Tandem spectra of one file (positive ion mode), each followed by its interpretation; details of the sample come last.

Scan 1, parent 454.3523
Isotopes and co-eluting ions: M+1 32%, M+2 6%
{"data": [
  {"mass_to_charge": 55.054, "rel": 999, "ann": "C4H7+"},
  {"mass_to_charge": 57.070, "rel": 386, "ann": "C4H9+"},
  {"mass_to_charge": 67.054, "rel": 666, "ann": "C5H7+"},
  {"mass_to_charge": 69.070, "rel": 802, "ann": "C5H9+"},
  {"mass_to_charge": 71.086, "rel": 261, "ann": "C5H11+"},
  {"mass_to_charge": 81.070, "rel": 967, "ann": "C6H9+"},
  {"mass_to_charge": 83.085, "rel": 610, "ann": "C6H11+"},
  {"mass_to_charge": 93.070, "rel": 389, "ann": "C7H9+"},
  {"mass_to_charge": 95.086, "rel": 622, "ann": "C7H11+"},
  {"mass_to_charge": 109.101, "rel": 308, "ann": "C8H13+"}
]}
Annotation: The ion is C26H48NO5+. Estimated probability 0.98. tR 46 s. Collision energy 50.

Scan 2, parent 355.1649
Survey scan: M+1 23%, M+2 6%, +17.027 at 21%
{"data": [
  {"mass_to_charge": 70.065, "rel": 195, "ann": "C4H8N+"},
  {"mass_to_charge": 91.054, "rel": 198, "ann": "C7H7+"},
  {"mass_to_charge": 105.070, "rel": 235, "ann": "C8H9+"},
  {"mass_to_charge": 120.080, "rel": 212, "ann": "C8H10N+"},
  {"mass_to_charge": 121.065, "rel": 264, "ann": "C8H9O+"},
  {"mass_to_charge": 129.070, "rel": 187, "ann": "C10H9+"},
  {"mass_to_charge": 146.096, "rel": 999, "ann": "C10H12N+"},
  {"mass_to_charge": 162.091, "rel": 842, "ann": "C10H12NO+"},
  {"mass_to_charge": 192.102, "rel": 315, "ann": "C11H14NO2+"},
  {"mass_to_charge": 208.097, "rel": 195, "ann": "C11H14NO3+"}
]}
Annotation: Best ion formula, uncertain: C20H23N2O4+. Estimated probability 0.59. tR 102 s. Collision energy 50.

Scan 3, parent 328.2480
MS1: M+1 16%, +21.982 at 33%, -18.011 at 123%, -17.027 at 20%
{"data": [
  {"mass_to_charge": 55.054, "rel": 621, "ann": "C4H7+"},
  {"mass_to_charge": 57.070, "rel": 427, "ann": "C4H9+"},
  {"mass_to_charge": 67.054, "rel": 574, "ann": "C5H7+"},
  {"mass_to_charge": 69.070, "rel": 439, "ann": "C5H9+"},
  {"mass_to_charge": 70.065, "rel": 999, "ann": "C4H8N+"},
  {"mass_to_charge": 72.081, "rel": 615, "ann": "C4H10N+"},
  {"mass_to_charge": 81.070, "rel": 716, "ann": "C6H9+"},
  {"mass_to_charge": 114.055, "rel": 784, "ann": "C5H8NO2+"},
  {"mass_to_charge": 115.059, "rel": 502},
  {"mass_to_charge": 169.104, "rel": 475}
]}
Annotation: The ion is C18H34NO4+. Estimated probability 1.00. tR 49 s. Collision energy 50.
Candidates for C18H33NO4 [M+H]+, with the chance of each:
  10-nitrooleic acid, CCCCCCCCC(=CCCCCCCCC(=O)O)[N+](=O)[O-]: 28%
  9-nitrooctadecenoic acid, CCCCCCCCC=C(CCCCCCCC(=O)O)[N+](=O)[O-]: 7%
  none of these: 65%

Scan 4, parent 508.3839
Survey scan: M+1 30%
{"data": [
  {"mass_to_charge": 57.070, "rel": 437, "ann": "C4H9+"},
  {"mass_to_charge": 73.028, "rel": 110, "ann": "C3H5O2+"},
  {"mass_to_charge": 171.138, "rel": 999, "ann": "C10H19O2+"}
]}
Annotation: The ion is C26H54NO8+. Estimated probability 0.98. tR 43 s. Collision energy 50.

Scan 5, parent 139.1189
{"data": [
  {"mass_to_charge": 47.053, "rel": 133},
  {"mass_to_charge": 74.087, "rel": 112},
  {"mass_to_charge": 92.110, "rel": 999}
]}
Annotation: Unknown. tR 310 s. Collision energy 50.

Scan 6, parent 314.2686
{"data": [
  {"mass_to_charge": 55.054, "rel": 43, "ann": "C4H7+"},
  {"mass_to_charge": 70.065, "rel": 999, "ann": "C4H8N+"},
  {"mass_to_charge": 72.081, "rel": 220, "ann": "C4H10N+"},
  {"mass_to_charge": 86.096, "rel": 162, "ann": "C5H12N+"},
  {"mass_to_charge": 132.044, "rel": 88},
  {"mass_to_charge": 145.077, "rel": 50},
  {"mass_to_charge": 146.060, "rel": 117},
  {"mass_to_charge": 169.133, "rel": 203},
  {"mass_to_charge": 173.071, "rel": 64}
]}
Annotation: The ion is C18H36NO3+. Estimated probability 0.97. tR 51 s. Collision energy 50.

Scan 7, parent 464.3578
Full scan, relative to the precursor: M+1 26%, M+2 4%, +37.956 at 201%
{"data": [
  {"mass_to_charge": 57.070, "rel": 543, "ann": "C4H9+"},
  {"mass_to_charge": 73.028, "rel": 117, "ann": "C3H5O2+"},
  {"mass_to_charge": 171.138, "rel": 999, "ann": "C10H19O2+"}
]}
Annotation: The ion is C24H50NO7+. Likely class: Fatty Acyls. Estimated probability 1.00. tR 43 s. Collision energy 50.

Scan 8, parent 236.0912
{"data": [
  {"mass_to_charge": 79.054, "rel": 236, "ann": "C6H7+"},
  {"mass_to_charge": 91.054, "rel": 109, "ann": "C7H7+"},
  {"mass_to_charge": 103.054, "rel": 907, "ann": "C8H7+"},
  {"mass_to_charge": 107.049, "rel": 273, "ann": "C7H7O+"},
  {"mass_to_charge": 110.071, "rel": 107},
  {"mass_to_charge": 120.081, "rel": 250, "ann": "C8H10N+"},
  {"mass_to_charge": 121.064, "rel": 308, "ann": "C8H9O+"},
  {"mass_to_charge": 131.049, "rel": 216, "ann": "C9H7O+"},
  {"mass_to_charge": 144.081, "rel": 999, "ann": "C10H10N+"},
  {"mass_to_charge": 190.087, "rel": 178, "ann": "C11H12NO2+"}
]}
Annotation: C12H14NO4+; most likely C12H13NO4 as [M+H]+. No structure assigned. Likely class: Carboxylic acids and derivatives. Estimated probability 0.87. tR 284 s. Collision energy 50.
Candidates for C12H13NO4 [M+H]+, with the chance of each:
  CC(=NC(Cc1ccccc1)C(=O)O)C(=O)O (in silico): 9%
  2-(2-carboxyethylideneamino)-3-phenylpropanoic acid, O=C(O)CC=NC(Cc1ccccc1)C(=O)O: 4%
  2-(2-oxopropanoylamino)-3-phenylpropanoic acid, CC(=O)C(=O)NC(Cc1ccccc1)C(=O)O: 3%
  none of these: 84%

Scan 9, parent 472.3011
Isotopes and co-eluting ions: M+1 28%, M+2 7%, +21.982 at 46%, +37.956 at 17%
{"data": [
  {"mass_to_charge": 59.026, "rel": 66},
  {"mass_to_charge": 59.049, "rel": 292, "ann": "C3H7O+"},
  {"mass_to_charge": 69.070, "rel": 118, "ann": "C5H9+"},
  {"mass_to_charge": 70.065, "rel": 80, "ann": "C4H8N+"},
  {"mass_to_charge": 72.081, "rel": 140, "ann": "C4H10N+"},
  {"mass_to_charge": 81.070, "rel": 100, "ann": "C6H9+"},
  {"mass_to_charge": 86.096, "rel": 999, "ann": "C5H12N+"},
  {"mass_to_charge": 129.055, "rel": 300, "ann": "C6H9O3+"},
  {"mass_to_charge": 214.144, "rel": 144, "ann": "C11H20NO3+"},
  {"mass_to_charge": 231.171, "rel": 67, "ann": "C11H23N2O3+"}
]}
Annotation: The ion is C23H42N3O7+. Likely class: Carboxylic acids and derivatives. This ion alone may not settle the call. Estimated probability 0.95. tR 48 s. Collision energy 50.

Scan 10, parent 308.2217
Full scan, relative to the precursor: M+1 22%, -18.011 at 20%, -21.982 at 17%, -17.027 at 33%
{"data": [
  {"mass_to_charge": 55.054, "rel": 736, "ann": "C4H7+"},
  {"mass_to_charge": 67.054, "rel": 947, "ann": "C5H7+"},
  {"mass_to_charge": 69.070, "rel": 621, "ann": "C5H9+"},
  {"mass_to_charge": 79.054, "rel": 719, "ann": "C6H7+"},
  {"mass_to_charge": 81.070, "rel": 999, "ann": "C6H9+"},
  {"mass_to_charge": 91.054, "rel": 948, "ann": "C7H7+"},
  {"mass_to_charge": 93.069, "rel": 732, "ann": "C7H9+"},
  {"mass_to_charge": 273.185, "rel": 621, "ann": "C18H25O2+"},
  {"mass_to_charge": 291.195, "rel": 862, "ann": "C18H27O3+"},
  {"mass_to_charge": 308.222, "rel": 776, "ann": "C18H30NO3+ (precursor)"}
]}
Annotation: The ion is C18H30NO3+. Estimated probability 0.99. tR 47 s. Collision energy 50.

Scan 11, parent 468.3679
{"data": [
  {"mass_to_charge": 55.054, "rel": 722, "ann": "C4H7+"},
  {"mass_to_charge": 57.070, "rel": 767, "ann": "C4H9+"},
  {"mass_to_charge": 67.054, "rel": 524, "ann": "C5H7+"},
  {"mass_to_charge": 69.070, "rel": 390, "ann": "C5H9+"},
  {"mass_to_charge": 71.086, "rel": 497, "ann": "C5H11+"},
  {"mass_to_charge": 81.070, "rel": 538, "ann": "C6H9+"},
  {"mass_to_charge": 83.085, "rel": 392, "ann": "C6H11+"},
  {"mass_to_charge": 89.060, "rel": 999},
  {"mass_to_charge": 95.085, "rel": 593, "ann": "C7H11+"},
  {"mass_to_charge": 109.101, "rel": 355, "ann": "C8H13+"}
]}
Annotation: The ion is C27H50NO5+. Estimated probability 0.94. tR 46 s. Collision energy 50.

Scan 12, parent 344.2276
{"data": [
  {"mass_to_charge": 69.070, "rel": 65, "ann": "C5H9+"},
  {"mass_to_charge": 72.081, "rel": 110},
  {"mass_to_charge": 86.096, "rel": 999},
  {"mass_to_charge": 199.180, "rel": 71}
]}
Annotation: The ion is C14H34NO8+. This ion alone may not settle the call. Estimated probability 0.95. tR 89 s. Collision energy 50.

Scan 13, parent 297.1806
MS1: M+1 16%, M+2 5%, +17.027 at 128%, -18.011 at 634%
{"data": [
  {"mass_to_charge": 69.070, "rel": 91, "ann": "C5H9+"},
  {"mass_to_charge": 70.065, "rel": 93, "ann": "C4H8N+"},
  {"mass_to_charge": 72.081, "rel": 101, "ann": "C4H10N+"},
  {"mass_to_charge": 86.096, "rel": 157, "ann": "C5H12N+"},
  {"mass_to_charge": 96.081, "rel": 483, "ann": "C6H10N+"},
  {"mass_to_charge": 120.081, "rel": 144, "ann": "C8H10N+"},
  {"mass_to_charge": 138.091, "rel": 999, "ann": "C8H12NO+"},
  {"mass_to_charge": 152.071, "rel": 152, "ann": "C8H10NO2+"},
  {"mass_to_charge": 251.139, "rel": 107, "ann": "C13H19N2O3+"},
  {"mass_to_charge": 255.171, "rel": 142, "ann": "C13H23N2O3+"}
]}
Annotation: Best ion formula, uncertain: C15H25N2O4+. Estimated probability 0.84. tR 100 s. Collision energy 50.

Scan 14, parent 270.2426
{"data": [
  {"mass_to_charge": 55.054, "rel": 299, "ann": "C4H7+"},
  {"mass_to_charge": 57.070, "rel": 999, "ann": "C4H9+"},
  {"mass_to_charge": 69.070, "rel": 440, "ann": "C5H9+"},
  {"mass_to_charge": 81.070, "rel": 363, "ann": "C6H9+"},
  {"mass_to_charge": 84.081, "rel": 318, "ann": "C5H10N+"},
  {"mass_to_charge": 86.096, "rel": 303, "ann": "C5H12N+"},
  {"mass_to_charge": 95.085, "rel": 284, "ann": "C7H11+"},
  {"mass_to_charge": 112.075, "rel": 330, "ann": "C6H10NO+"},
  {"mass_to_charge": 158.190, "rel": 442, "ann": "C10H24N+"},
  {"mass_to_charge": 225.160, "rel": 404}
]}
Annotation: The ion is C16H32NO2+. Estimated probability 0.98. tR 50 s. Collision energy 50.

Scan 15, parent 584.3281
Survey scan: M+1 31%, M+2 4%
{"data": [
  {"mass_to_charge": 69.070, "rel": 47, "ann": "C5H9+"},
  {"mass_to_charge": 70.065, "rel": 999, "ann": "C4H8N+"},
  {"mass_to_charge": 72.081, "rel": 252, "ann": "C4H10N+"},
  {"mass_to_charge": 84.044, "rel": 168, "ann": "C4H6NO+"},
  {"mass_to_charge": 86.096, "rel": 387, "ann": "C5H12N+"},
  {"mass_to_charge": 118.087, "rel": 100, "ann": "C5H12NO2+"},
  {"mass_to_charge": 120.081, "rel": 251, "ann": "C8H10N+"},
  {"mass_to_charge": 183.149, "rel": 41, "ann": "C10H19N2O+"},
  {"mass_to_charge": 197.128, "rel": 95, "ann": "C10H17N2O2+"},
  {"mass_to_charge": 229.155, "rel": 253, "ann": "C11H21N2O3+"}
]}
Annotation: C27H46N5O9+ fits the precursor and fragments; [M+H]+ of C27H45N5O9. Structure not assigned. tR 102 s. Collision energy 50.

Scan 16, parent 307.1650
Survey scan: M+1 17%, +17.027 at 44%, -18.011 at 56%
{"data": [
  {"mass_to_charge": 55.054, "rel": 211, "ann": "C4H7+"},
  {"mass_to_charge": 72.080, "rel": 58, "ann": "C4H10N+"},
  {"mass_to_charge": 81.070, "rel": 138, "ann": "C6H9+"},
  {"mass_to_charge": 98.096, "rel": 999, "ann": "C6H12N+"},
  {"mass_to_charge": 121.065, "rel": 72, "ann": "C8H9O+"},
  {"mass_to_charge": 136.076, "rel": 86, "ann": "C8H10NO+"},
  {"mass_to_charge": 144.101, "rel": 58, "ann": "C7H14NO2+"},
  {"mass_to_charge": 162.091, "rel": 350, "ann": "C10H12NO+"},
  {"mass_to_charge": 166.061, "rel": 71},
  {"mass_to_charge": 208.097, "rel": 183, "ann": "C11H14NO3+"}
]}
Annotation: C16H23N2O4+; most likely C16H22N2O4 as [M+H]+. No structure assigned. Likely class: Carboxylic acids and derivatives. Estimated probability 0.93. tR 102 s. Collision energy 50.

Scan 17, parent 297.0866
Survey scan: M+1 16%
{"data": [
  {"mass_to_charge": 138.091, "rel": 119},
  {"mass_to_charge": 152.071, "rel": 95},
  {"mass_to_charge": 155.061, "rel": 102, "ann": "C10H7N2+"},
  {"mass_to_charge": 168.081, "rel": 241, "ann": "C12H10N+"},
  {"mass_to_charge": 183.056, "rel": 204, "ann": "C11H7N2O+"},
  {"mass_to_charge": 222.078, "rel": 90},
  {"mass_to_charge": 223.087, "rel": 174, "ann": "C14H11N2O+"},
  {"mass_to_charge": 224.071, "rel": 536, "ann": "C14H10NO2+"},
  {"mass_to_charge": 251.082, "rel": 999, "ann": "C15H11N2O2+"},
  {"mass_to_charge": 297.087, "rel": 271, "ann": "C16H13N2O4+ (precursor)"}
]}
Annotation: C16H13N2O4+; most likely C16H12N2O4 as [M+H]+. No structure assigned. Estimated probability 0.82. tR 95 s. Collision energy 50.

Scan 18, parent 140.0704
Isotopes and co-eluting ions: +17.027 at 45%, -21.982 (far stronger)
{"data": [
  {"mass_to_charge": 41.039, "rel": 62, "ann": "C3H5+"},
  {"mass_to_charge": 55.054, "rel": 47, "ann": "C4H7+"},
  {"mass_to_charge": 67.054, "rel": 49, "ann": "C5H7+"},
  {"mass_to_charge": 69.070, "rel": 370, "ann": "C5H9+"},
  {"mass_to_charge": 70.065, "rel": 999, "ann": "C4H8N+"},
  {"mass_to_charge": 84.081, "rel": 116, "ann": "C5H10N+"},
  {"mass_to_charge": 96.000, "rel": 43},
  {"mass_to_charge": 112.076, "rel": 336, "ann": "C6H10NO+"},
  {"mass_to_charge": 140.070, "rel": 852, "ann": "C7H10NO2+ (precursor)"}
]}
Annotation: The ion is C7H10NO2+. Estimated probability 1.00. tR 101 s. Collision energy 50.
Candidates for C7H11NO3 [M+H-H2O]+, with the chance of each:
  N-acetylproline, CC(=O)N1CCCC1C(=O)O: 32%
  none of these: 68%

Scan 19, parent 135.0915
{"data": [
  {"mass_to_charge": 66.034, "rel": 45, "ann": "C4H4N+"},
  {"mass_to_charge": 70.914, "rel": 14},
  {"mass_to_charge": 107.060, "rel": 16, "ann": "C6H7N2+"},
  {"mass_to_charge": 135.092, "rel": 999, "ann": "C8H11N2+ (precursor)"}
]}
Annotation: C8H11N2+; most likely C8H10N2 as [M+H]+. No structure assigned. Estimated probability 0.92. tR 140 s. Collision energy 50.
Candidates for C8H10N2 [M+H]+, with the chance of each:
  6,7-Dihydro-5-methyl-5H-cyclopenta[b]pyrazine, CC1CCc2nccnc21: 35%
  none of these: 65%

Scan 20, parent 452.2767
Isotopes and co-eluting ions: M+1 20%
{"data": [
  {"mass_to_charge": 55.054, "rel": 299, "ann": "C4H7+"},
  {"mass_to_charge": 62.060, "rel": 231, "ann": "C2H8NO+"},
  {"mass_to_charge": 69.070, "rel": 323, "ann": "C5H9+"},
  {"mass_to_charge": 70.065, "rel": 139, "ann": "C4H8N+"},
  {"mass_to_charge": 81.070, "rel": 212, "ann": "C6H9+"},
  {"mass_to_charge": 83.085, "rel": 185, "ann": "C6H11+"},
  {"mass_to_charge": 95.085, "rel": 181, "ann": "C7H11+"},
  {"mass_to_charge": 110.071, "rel": 178},
  {"mass_to_charge": 280.263, "rel": 171, "ann": "C18H34NO+"},
  {"mass_to_charge": 311.259, "rel": 999}
]}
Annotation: lysophosphatidylethanolamine; LPE 16:1; C21H42NO7P; [M+H]+. tR 105 s. Collision energy 50.

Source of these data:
Sample origin: Escherichia coli
Acquired on: Thermo Orbitrap Exploris 240
Material: culture supernatant
Dose: 4x MIC
Strain: clinical isolate
Time: 2 h
Project: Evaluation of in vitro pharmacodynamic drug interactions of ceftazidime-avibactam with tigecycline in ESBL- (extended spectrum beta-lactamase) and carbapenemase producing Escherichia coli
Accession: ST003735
